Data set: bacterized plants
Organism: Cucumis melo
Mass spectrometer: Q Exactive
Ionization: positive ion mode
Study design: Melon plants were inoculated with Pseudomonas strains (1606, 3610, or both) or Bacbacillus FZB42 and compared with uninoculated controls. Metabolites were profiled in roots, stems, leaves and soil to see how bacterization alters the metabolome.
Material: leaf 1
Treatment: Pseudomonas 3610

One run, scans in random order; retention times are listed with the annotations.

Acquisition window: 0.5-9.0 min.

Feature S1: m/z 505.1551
207.0652:100[C11H11O4+] 175.0390:43[C10H7O3+] 147.0441:12[C9H7O2+] 119.0491:8[C8H7O+] 351.1076:6[C17H19O8+ (loss of C4H10O6)] 91.0542:2 81.0335:2 369.1177:2
ID: Composition C21H29O14+; not identified further. Likely class: Fatty Acyls. Observed at 127 s.

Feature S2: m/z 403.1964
121.0648:100[C8H9O+] 205.1225:53[C13H17O2+ (loss of C6H14O7)] 93.0699:23[C7H9+] 223.1331:16[C13H19O3+ (loss of C6H12O6)] 159.1170:12[C12H15+] 127.0753:7[C7H11O2+] 187.1118:7[C13H15O+] 155.1068:6[C9H15O2+] 149.0959:5[C10H13O+] 177.1269:5[C12H17O+] 83.0494:4[C5H7O+] 163.1115:4 91.0542:4
ID: Likely formula C19H30O9 ([M+H]+, ion C19H31O9+). Observed at 88 s.

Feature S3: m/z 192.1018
192.1018:100[C11H14NO2+ (precursor)] 150.0912:3[C9H12NO+ (loss of C2H2O)] 149.1151:2 174.0910:2[C11H12NO+ (loss of H2O)] 133.0646:2[C9H9O+ (loss of C2H5NO)] 148.1118:1[C10H14N+ (loss of CO2)] 121.0885:1[C8H11N+•] 134.0958:1[C9H12N+ (loss of C2H2O2)] 108.0805:1[C7H10N+ (loss of C4H4O2)] 128.0193:1 164.0699:1[C9H10NO2+ (loss of C2H4)]
ID: Composition C11H14NO2+; not identified further. Observed at 108 s.

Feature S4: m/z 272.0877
186.0397:100[C7H8NO5+ (loss of C3H6N2O)] 204.0503:75[C7H10NO6+ (loss of C3H4N2)] 168.0291:45[C7H6NO4+ (loss of C3H8N2O2)] 88.0393:42[C3H6NO2+ (loss of C7H8N2O4)] 140.0341:39[C6H6NO3+ (loss of C4H8N2O3)] 272.0873:32[C10H14N3O6+ (precursor)] 156.0768:26[C6H10N3O2+ (loss of C4H4O4)] 161.0122:22 227.1035:20 143.0015:18 158.0448:15[C6H8NO4+ (loss of C4H6N2O2)] 110.0713:12[C5H8N3+ (loss of C5H6O6)] 116.0705:10[C5H10NO2+ (loss of C5H4N2O4)] 205.0025:9 84.9597:7 124.9912:7 223.0125:7 153.0739:7 112.0394:6[C5H6NO2+ (loss of C5H8N2O4)] 150.0184:4[C7H4NO3+ (loss of C3H10N2O3)] 122.0236:4 254.0781:4 84.0449:2 96.0444:2 124.0391:2 158.9962:2 152.0704:2 98.0235:2 130.0501:2 116.9855:2
ID: Likely formula C10H13N3O6 ([M+H]+, ion C10H14N3O6+). Observed at 32 s.

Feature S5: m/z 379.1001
379.0999:100[C16H20NaO9+ (precursor)] 217.0474:98[C10H10NaO4+ (loss of C6H10O5)] 185.0422:58[C6H10NaO5+ (loss of C10H10O4)] 121.0470:5 333.2957:5 213.0780:5 311.8409:5 112.9035:5 195.8827:4
ID: Likely formula C16H20O9 ([M+Na]+, ion C16H20NaO9+). Observed at 118 s.
